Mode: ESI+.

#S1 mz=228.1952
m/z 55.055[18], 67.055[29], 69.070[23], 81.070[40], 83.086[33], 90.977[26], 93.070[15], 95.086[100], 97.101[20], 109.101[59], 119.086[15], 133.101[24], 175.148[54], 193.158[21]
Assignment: Composition C13H26NO2+; not identified further. Class: Fatty Acyls. Confidence 1.00. Observed at 3.9 min.
Peak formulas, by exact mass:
193.158: C13H21O+ loss of H2O + NH3
175.148: C13H19+ loss of 2 H2O + NH3
133.101: C10H13+ loss of C3H13NO2
119.086: C9H11+
109.101: C8H13+
97.101: C7H13+
95.086: C7H11+
93.070: C7H9+
83.086: C6H11+
81.070: C6H9+
69.070: C5H9+
67.055: C5H7+
55.055: C4H7+

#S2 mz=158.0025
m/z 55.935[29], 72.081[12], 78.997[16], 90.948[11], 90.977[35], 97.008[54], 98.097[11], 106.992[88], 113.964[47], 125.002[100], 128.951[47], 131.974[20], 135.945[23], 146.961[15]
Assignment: Not annotated. Observed at 2.9 min.

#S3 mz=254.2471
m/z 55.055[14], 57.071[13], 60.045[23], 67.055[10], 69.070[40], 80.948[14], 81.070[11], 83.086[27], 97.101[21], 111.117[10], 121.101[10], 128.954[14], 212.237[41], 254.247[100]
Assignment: Composition C16H32NO+; not identified further. Confidence 1.00. Observed at 4.8 min.
Peak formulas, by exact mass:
254.247: C16H32NO+ precursor
212.237: C14H30N+ loss of C2H2O
121.101: C9H13+
111.117: C8H15+
97.101: C7H13+
83.086: C6H11+
81.070: C6H9+
69.070: C5H9+
67.055: C5H7+
60.045: C2H6NO+
57.071: C4H9+
55.055: C4H7+
Ranked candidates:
N-[(Z)-tetradec-9-enyl]acetamide, CCCCC=CCCCCCCCCNC(C)=O as [M+H]+ (12%)
N-(3-hydroxytetradecan-2-yl)acetamide, CCCCCCCCCCCC(O)C(C)NC(C)=O as [M+H-H2O]+ (7%)
not listed (81%)

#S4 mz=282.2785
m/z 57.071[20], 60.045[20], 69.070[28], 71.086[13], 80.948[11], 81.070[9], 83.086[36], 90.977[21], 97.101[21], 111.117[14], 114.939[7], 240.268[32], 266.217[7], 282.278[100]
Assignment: Composition C18H36NO+; not identified further. Confidence 1.00. Observed at 6.0 min.
Peak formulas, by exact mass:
282.278: C18H36NO+ precursor
240.268: C16H34N+ loss of C2H2O
111.117: C8H15+
97.101: C7H13+
83.086: C6H11+
81.070: C6H9+
71.086: C5H11+
69.070: C5H9+
60.045: C2H6NO+
57.071: C4H9+
Ranked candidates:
CCCCCCC=CCCCCCCCCNC(C)=O as [M+H]+ (in silico) (8%)
N-[(2S,3R)-3-hydroxyhexadecan-2-yl]acetamide, CCCCCCCCCCCCCC(O)C(C)NC(C)=O as [M+H-H2O]+ (4%)
not listed (88%)

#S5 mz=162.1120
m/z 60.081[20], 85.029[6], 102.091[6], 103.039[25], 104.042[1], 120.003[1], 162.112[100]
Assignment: Composition C7H16NO3+; not identified further. Confidence 1.00. Observed at 0.2 min.
Peak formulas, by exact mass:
162.112: C7H16NO3+ precursor
103.039: C4H7O3+ loss of C3H9N
102.091: C5H12NO+ loss of C2H4O2
85.029: C4H5O2+ loss of C3H11NO
60.081: C3H10N+

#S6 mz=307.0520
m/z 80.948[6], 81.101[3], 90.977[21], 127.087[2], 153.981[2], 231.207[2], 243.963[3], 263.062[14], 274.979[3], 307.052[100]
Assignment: No confident match or formula. Observed at 3.9 min.

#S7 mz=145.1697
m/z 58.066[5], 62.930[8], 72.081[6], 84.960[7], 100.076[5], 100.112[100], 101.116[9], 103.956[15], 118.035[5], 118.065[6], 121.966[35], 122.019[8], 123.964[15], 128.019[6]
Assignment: Ion C8H21N2+, likely [M+H]+ of C8H20N2; structure open. Class: Organonitrogen compounds. Confidence 0.92. Observed at 2.9 min.
Peak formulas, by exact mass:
100.112: C6H14N+ loss of C2H7N
72.081: C4H10N+ loss of C4H11N
58.066: C3H8N+ loss of C5H13N
Ranked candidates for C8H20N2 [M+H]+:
N,N'-diethylbutane-1,4-diamine, CCNCCCCNCC (28%)
not listed (72%)

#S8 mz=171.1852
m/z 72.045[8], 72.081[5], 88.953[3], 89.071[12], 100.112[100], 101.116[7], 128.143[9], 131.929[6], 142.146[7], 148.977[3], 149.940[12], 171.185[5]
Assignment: Ion C10H23N2+, likely [M+H]+ of C10H22N2; structure open. Confidence 0.90. Observed at 5.2 min.
Peak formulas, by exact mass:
171.185: C10H23N2+ precursor
128.143: C8H18N+ loss of C2H5N
100.112: C6H14N+ loss of C4H9N
72.081: C4H10N+ loss of C6H13N

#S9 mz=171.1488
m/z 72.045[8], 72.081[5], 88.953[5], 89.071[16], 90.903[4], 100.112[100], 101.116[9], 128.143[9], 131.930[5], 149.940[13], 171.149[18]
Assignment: Ion C9H19N2O+, likely [M+H]+ of C9H18N2O; structure open. Confidence 0.90. Observed at 5.8 min.
Peak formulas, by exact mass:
171.149: C9H19N2O+ precursor
128.143: C8H18N+ loss of HNCO
100.112: C6H14N+ loss of C3H5NO
89.071: C3H9N2O+ loss of C6H10
72.081: C4H10N+ loss of C5H9NO
72.045: C3H6NO+ loss of C6H13N
Ranked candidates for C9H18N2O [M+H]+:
2-amino-N-cyclohexylpropanamide, CC(N)C(=O)NC1CCCCC1 (21%)
not listed (79%)

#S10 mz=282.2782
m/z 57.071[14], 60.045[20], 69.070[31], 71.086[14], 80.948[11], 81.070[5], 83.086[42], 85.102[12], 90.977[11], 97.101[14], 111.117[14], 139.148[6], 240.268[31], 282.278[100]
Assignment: Composition C18H36NO+; not identified further. Confidence 1.00. Observed at 4.9 min.
Peak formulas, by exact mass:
282.278: C18H36NO+ precursor
240.268: C16H34N+ loss of C2H2O
139.148: C10H19+
111.117: C8H15+
97.101: C7H13+
85.102: C6H13+
83.086: C6H11+
81.070: C6H9+
71.086: C5H11+
69.070: C5H9+
60.045: C2H6NO+
57.071: C4H9+
Ranked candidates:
N-[(E)-hexadec-2-enyl]acetamide, CCCCCCCCCCCCCC=CCNC(C)=O as [M+H]+ (44%)
N-[(2S,3R)-3-hydroxyhexadecan-2-yl]acetamide, CCCCCCCCCCCCCC(O)C(C)NC(C)=O as [M+H-H2O]+ (8%)
not listed (48%)

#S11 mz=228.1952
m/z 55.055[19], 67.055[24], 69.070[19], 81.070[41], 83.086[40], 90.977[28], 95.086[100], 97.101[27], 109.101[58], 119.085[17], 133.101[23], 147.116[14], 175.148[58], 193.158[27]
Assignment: Composition C13H26NO2+; not identified further. Class: Fatty Acyls. Confidence 1.00. Observed at 4.5 min.
Peak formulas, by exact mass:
193.158: C13H21O+ loss of H2O + NH3
175.148: C13H19+ loss of 2 H2O + NH3
147.116: C11H15+ loss of C2H11NO2
133.101: C10H13+ loss of C3H13NO2
119.085: C9H11+
109.101: C8H13+
97.101: C7H13+
95.086: C7H11+
83.086: C6H11+
81.070: C6H9+
69.070: C5H9+
67.055: C5H7+
55.055: C4H7+

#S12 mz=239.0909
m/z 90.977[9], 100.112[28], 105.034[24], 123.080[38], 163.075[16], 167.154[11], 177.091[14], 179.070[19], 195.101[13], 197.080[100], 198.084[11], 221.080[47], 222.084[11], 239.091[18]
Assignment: Composition C12H15O5+; not identified further. Confidence 1.00. Observed at 3.7 min.
Peak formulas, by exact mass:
239.091: C12H15O5+ precursor
221.080: C12H13O4+ loss of H2O
197.080: C10H13O4+ loss of C2H2O
195.101: C11H15O3+ loss of CO2
179.070: C10H11O3+ loss of C2H4O2
177.091: C11H13O2+ loss of CH2O3
163.075: C10H11O2+ loss of C2H4O3
123.080: C8H11O+
105.034: C7H5O+

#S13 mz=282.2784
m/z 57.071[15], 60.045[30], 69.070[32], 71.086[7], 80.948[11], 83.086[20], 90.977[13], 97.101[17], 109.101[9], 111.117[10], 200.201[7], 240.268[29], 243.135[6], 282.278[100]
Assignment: Composition C18H36NO+; not identified further. Confidence 1.00. Observed at 5.3 min.
Peak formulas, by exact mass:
282.278: C18H36NO+ precursor
240.268: C16H34N+ loss of C2H2O
200.201: C12H26NO+ loss of C6H10
111.117: C8H15+
109.101: C8H13+
97.101: C7H13+
83.086: C6H11+
71.086: C5H11+
69.070: C5H9+
60.045: C2H6NO+
57.071: C4H9+
Ranked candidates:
N-[(E)-hexadec-2-enyl]acetamide, CCCCCCCCCCCCCC=CCNC(C)=O as [M+H]+ (44%)
N-[(2S,3R)-3-hydroxyhexadecan-2-yl]acetamide, CCCCCCCCCCCCCC(O)C(C)NC(C)=O as [M+H-H2O]+ (8%)
not listed (48%)

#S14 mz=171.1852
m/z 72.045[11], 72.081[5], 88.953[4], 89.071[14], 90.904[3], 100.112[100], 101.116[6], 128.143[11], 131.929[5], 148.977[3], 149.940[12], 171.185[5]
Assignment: Ion C10H23N2+, likely [M+H]+ of C10H22N2; structure open. Confidence 0.90. Observed at 5.6 min.
Peak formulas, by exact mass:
171.185: C10H23N2+ precursor
128.143: C8H18N+ loss of C2H5N
100.112: C6H14N+ loss of C4H9N
72.081: C4H10N+ loss of C6H13N

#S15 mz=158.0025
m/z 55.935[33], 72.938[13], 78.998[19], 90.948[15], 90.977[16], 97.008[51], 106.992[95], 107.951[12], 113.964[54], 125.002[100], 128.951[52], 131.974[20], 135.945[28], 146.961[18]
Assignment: Unknown. Observed at 2.3 min.

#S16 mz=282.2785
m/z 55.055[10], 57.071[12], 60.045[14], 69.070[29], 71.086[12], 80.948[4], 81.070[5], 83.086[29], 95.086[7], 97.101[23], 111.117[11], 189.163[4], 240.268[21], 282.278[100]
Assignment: Composition C18H36NO+; not identified further. Confidence 1.00. Observed at 5.1 min.
Peak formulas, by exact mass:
282.278: C18H36NO+ precursor
240.268: C16H34N+ loss of C2H2O
111.117: C8H15+
97.101: C7H13+
95.086: C7H11+
83.086: C6H11+
81.070: C6H9+
71.086: C5H11+
69.070: C5H9+
60.045: C2H6NO+
57.071: C4H9+
55.055: C4H7+
Ranked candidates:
N-[(E)-hexadec-2-enyl]acetamide, CCCCCCCCCCCCCC=CCNC(C)=O as [M+H]+ (44%)
N-[(2S,3R)-3-hydroxyhexadecan-2-yl]acetamide, CCCCCCCCCCCCCC(O)C(C)NC(C)=O as [M+H-H2O]+ (8%)
not listed (48%)

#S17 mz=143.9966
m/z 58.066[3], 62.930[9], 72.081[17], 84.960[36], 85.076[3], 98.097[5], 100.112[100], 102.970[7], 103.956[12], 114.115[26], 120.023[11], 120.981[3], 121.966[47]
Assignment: No annotation. Observed at 3.9 min.

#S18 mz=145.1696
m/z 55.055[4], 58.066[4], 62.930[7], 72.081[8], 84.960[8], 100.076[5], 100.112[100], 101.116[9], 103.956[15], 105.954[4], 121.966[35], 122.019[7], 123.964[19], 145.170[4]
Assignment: Ion C8H21N2+, likely [M+H]+ of C8H20N2; structure open. Class: Organonitrogen compounds. Confidence 0.91. Observed at 3.1 min.
Peak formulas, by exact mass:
145.170: C8H21N2+ precursor
100.112: C6H14N+ loss of C2H7N
72.081: C4H10N+ loss of C4H11N
Ranked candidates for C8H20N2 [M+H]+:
N,N'-diethylbutane-1,4-diamine, CCNCCCCNCC (27%)
not listed (73%)

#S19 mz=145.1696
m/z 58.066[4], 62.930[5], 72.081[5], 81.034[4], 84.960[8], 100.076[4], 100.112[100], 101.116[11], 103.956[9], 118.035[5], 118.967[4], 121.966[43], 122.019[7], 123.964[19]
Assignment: Ion C8H21N2+, likely [M+H]+ of C8H20N2; structure open. Class: Organonitrogen compounds. Confidence 0.92. Observed at 3.3 min.
Peak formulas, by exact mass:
100.112: C6H14N+ loss of C2H7N
72.081: C4H10N+ loss of C4H11N
58.066: C3H8N+ loss of C5H13N
Ranked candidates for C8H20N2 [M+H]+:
N,N'-diethylbutane-1,4-diamine, CCNCCCCNCC (28%)
not listed (72%)

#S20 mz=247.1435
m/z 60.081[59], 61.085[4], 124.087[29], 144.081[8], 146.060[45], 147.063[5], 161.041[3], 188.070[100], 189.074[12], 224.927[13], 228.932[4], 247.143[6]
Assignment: Hypaphorine, C14H18N2O2, [M+H]+, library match (level 2). SMILES [N+](C)(C)(C)C(Cc1c[nH]c2ccccc12)C(=O)[O-] Isomers are not excluded. Compound class: Organic acids and derivatives > Carboxylic acids and derivatives. Observed at 1.4 min.
Peak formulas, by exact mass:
247.143: C14H19N2O2+ precursor
188.070: C11H10NO2+ loss of C3H9N
146.060: C9H8NO+
144.081: C10H10N+
60.081: C3H10N+ protonated trimethylamine

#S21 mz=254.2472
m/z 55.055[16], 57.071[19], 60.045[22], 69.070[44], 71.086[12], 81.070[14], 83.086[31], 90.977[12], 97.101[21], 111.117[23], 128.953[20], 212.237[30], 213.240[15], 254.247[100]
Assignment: Composition C16H32NO+; not identified further. Confidence 1.00. Observed at 5.8 min.
Peak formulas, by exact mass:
254.247: C16H32NO+ precursor
212.237: C14H30N+ loss of C2H2O
111.117: C8H15+
97.101: C7H13+
83.086: C6H11+
81.070: C6H9+
71.086: C5H11+
69.070: C5H9+
60.045: C2H6NO+
57.071: C4H9+
55.055: C4H7+
Ranked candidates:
N-[(Z)-tetradec-9-enyl]acetamide, CCCCC=CCCCCCCCCNC(C)=O as [M+H]+ (12%)
N-(3-hydroxytetradecan-2-yl)acetamide, CCCCCCCCCCCC(O)C(C)NC(C)=O as [M+H-H2O]+ (7%)
not listed (81%)

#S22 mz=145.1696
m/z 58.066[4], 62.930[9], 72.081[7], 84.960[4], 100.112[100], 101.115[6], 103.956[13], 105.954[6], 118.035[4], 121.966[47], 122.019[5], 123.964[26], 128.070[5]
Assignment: Ion C8H21N2+, likely [M+H]+ of C8H20N2; structure open. Class: Organonitrogen compounds. Confidence 0.92. Observed at 3.6 min.
Peak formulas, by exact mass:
100.112: C6H14N+ loss of C2H7N
72.081: C4H10N+ loss of C4H11N
58.066: C3H8N+ loss of C5H13N

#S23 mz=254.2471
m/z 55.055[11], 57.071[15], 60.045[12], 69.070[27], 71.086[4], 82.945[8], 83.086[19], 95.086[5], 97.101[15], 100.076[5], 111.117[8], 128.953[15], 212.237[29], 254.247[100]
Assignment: Composition C16H32NO+; not identified further. Confidence 1.00. Observed at 4.4 min.
Peak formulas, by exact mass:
254.247: C16H32NO+ precursor
212.237: C14H30N+ loss of C2H2O
111.117: C8H15+
100.076: C5H10NO+
97.101: C7H13+
95.086: C7H11+
83.086: C6H11+
71.086: C5H11+
69.070: C5H9+
60.045: C2H6NO+
57.071: C4H9+
55.055: C4H7+
Ranked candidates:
N-[(Z)-tetradec-9-enyl]acetamide, CCCCC=CCCCCCCCCNC(C)=O as [M+H]+ (12%)
N-(3-hydroxytetradecan-2-yl)acetamide, CCCCCCCCCCCC(O)C(C)NC(C)=O as [M+H-H2O]+ (7%)
not listed (81%)

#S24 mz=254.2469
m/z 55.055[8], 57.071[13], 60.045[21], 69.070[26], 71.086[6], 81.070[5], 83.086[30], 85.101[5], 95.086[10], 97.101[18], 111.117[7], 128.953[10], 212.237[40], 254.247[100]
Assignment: Composition C16H32NO+; not identified further. Confidence 1.00. Observed at 6.1 min.
Peak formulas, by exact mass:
254.247: C16H32NO+ precursor
212.237: C14H30N+ loss of C2H2O
111.117: C8H15+
97.101: C7H13+
95.086: C7H11+
85.101: C6H13+
83.086: C6H11+
81.070: C6H9+
71.086: C5H11+
69.070: C5H9+
60.045: C2H6NO+
57.071: C4H9+
55.055: C4H7+
Ranked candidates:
N-[(Z)-tetradec-9-enyl]acetamide, CCCCC=CCCCCCCCCNC(C)=O as [M+H]+ (12%)
N-(3-hydroxytetradecan-2-yl)acetamide, CCCCCCCCCCCC(O)C(C)NC(C)=O as [M+H-H2O]+ (7%)
not listed (81%)

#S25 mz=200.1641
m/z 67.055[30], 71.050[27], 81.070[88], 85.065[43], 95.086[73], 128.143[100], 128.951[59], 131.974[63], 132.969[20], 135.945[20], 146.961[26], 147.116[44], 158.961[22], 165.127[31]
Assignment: Composition C11H22NO2+; not identified further. Confidence 0.96. Observed at 3.5 min.
Peak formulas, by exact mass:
165.127: C11H17O+ loss of H2O + NH3
147.116: C11H15+ loss of 2 H2O + NH3
95.086: C7H11+
85.065: C5H9O+
81.070: C6H9+
71.050: C4H7O+
67.055: C5H7+

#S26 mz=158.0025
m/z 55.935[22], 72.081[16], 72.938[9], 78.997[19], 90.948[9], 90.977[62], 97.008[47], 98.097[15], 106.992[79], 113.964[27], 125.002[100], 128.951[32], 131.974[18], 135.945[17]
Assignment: Not annotated. Observed at 3.4 min.

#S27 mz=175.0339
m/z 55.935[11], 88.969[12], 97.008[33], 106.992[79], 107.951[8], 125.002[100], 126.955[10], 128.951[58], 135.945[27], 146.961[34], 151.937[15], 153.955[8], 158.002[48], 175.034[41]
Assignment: Unknown. Observed at 1.2 min.

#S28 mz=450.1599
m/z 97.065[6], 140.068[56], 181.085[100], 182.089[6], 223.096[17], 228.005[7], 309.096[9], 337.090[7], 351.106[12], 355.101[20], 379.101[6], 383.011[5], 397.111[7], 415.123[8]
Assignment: No annotation. Observed at 3.3 min.

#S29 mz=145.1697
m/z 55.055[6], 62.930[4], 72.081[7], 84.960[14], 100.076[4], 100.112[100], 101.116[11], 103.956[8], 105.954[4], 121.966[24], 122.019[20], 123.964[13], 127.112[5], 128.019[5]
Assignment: Ion C8H21N2+, likely [M+H]+ of C8H20N2; structure open. Class: Organonitrogen compounds. Confidence 0.92. Observed at 2.4 min.
Peak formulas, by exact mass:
100.112: C6H14N+ loss of C2H7N
72.081: C4H10N+ loss of C4H11N
55.055: C4H7+ loss of C4H14N2
Ranked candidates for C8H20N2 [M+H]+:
N,N'-diethylbutane-1,4-diamine, CCNCCCCNCC (28%)
not listed (72%)

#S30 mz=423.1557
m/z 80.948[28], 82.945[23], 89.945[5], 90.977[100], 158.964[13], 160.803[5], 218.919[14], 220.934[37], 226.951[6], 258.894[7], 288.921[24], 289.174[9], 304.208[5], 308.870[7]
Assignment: No confident match or formula. Observed at 5.4 min.

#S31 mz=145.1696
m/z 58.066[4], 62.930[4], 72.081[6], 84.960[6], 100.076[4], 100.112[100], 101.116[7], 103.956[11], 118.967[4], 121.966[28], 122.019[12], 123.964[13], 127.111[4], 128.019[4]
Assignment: Ion C8H21N2+, likely [M+H]+ of C8H20N2; structure open. Class: Organonitrogen compounds. Confidence 0.92. Observed at 2.7 min.
Peak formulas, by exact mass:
100.112: C6H14N+ loss of C2H7N
72.081: C4H10N+ loss of C4H11N
58.066: C3H8N+ loss of C5H13N
Ranked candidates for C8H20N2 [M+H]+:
N,N'-diethylbutane-1,4-diamine, CCNCCCCNCC (28%)
not listed (72%)

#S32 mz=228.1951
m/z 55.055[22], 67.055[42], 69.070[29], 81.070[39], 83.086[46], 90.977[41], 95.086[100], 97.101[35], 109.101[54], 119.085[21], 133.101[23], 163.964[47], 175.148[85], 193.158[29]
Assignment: Composition C13H26NO2+; not identified further. Confidence 0.99. Observed at 4.9 min.
Peak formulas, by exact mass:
193.158: C13H21O+ loss of H2O + NH3
175.148: C13H19+ loss of 2 H2O + NH3
133.101: C10H13+ loss of C3H13NO2
119.085: C9H11+
109.101: C8H13+
97.101: C7H13+
95.086: C7H11+
83.086: C6H11+
81.070: C6H9+
69.070: C5H9+
67.055: C5H7+
55.055: C4H7+

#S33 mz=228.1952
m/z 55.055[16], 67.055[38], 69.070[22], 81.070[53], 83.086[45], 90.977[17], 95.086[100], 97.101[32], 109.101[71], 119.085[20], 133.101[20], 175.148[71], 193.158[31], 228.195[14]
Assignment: Composition C13H26NO2+; not identified further. Class: Fatty Acyls. Confidence 1.00. Observed at 4.3 min.
Peak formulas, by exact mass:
228.195: C13H26NO2+ precursor
193.158: C13H21O+ loss of H2O + NH3
175.148: C13H19+ loss of 2 H2O + NH3
133.101: C10H13+ loss of C3H13NO2
119.085: C9H11+
109.101: C8H13+
97.101: C7H13+
95.086: C7H11+
83.086: C6H11+
81.070: C6H9+
69.070: C5H9+
67.055: C5H7+
55.055: C4H7+

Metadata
Organism or sample type: Homo sapiens
Acquired on: Q Exactive
Study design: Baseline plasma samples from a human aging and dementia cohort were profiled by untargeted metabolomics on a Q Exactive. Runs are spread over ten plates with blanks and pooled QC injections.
Material: blood plasma
Dataset: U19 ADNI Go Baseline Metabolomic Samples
Tags: plasma
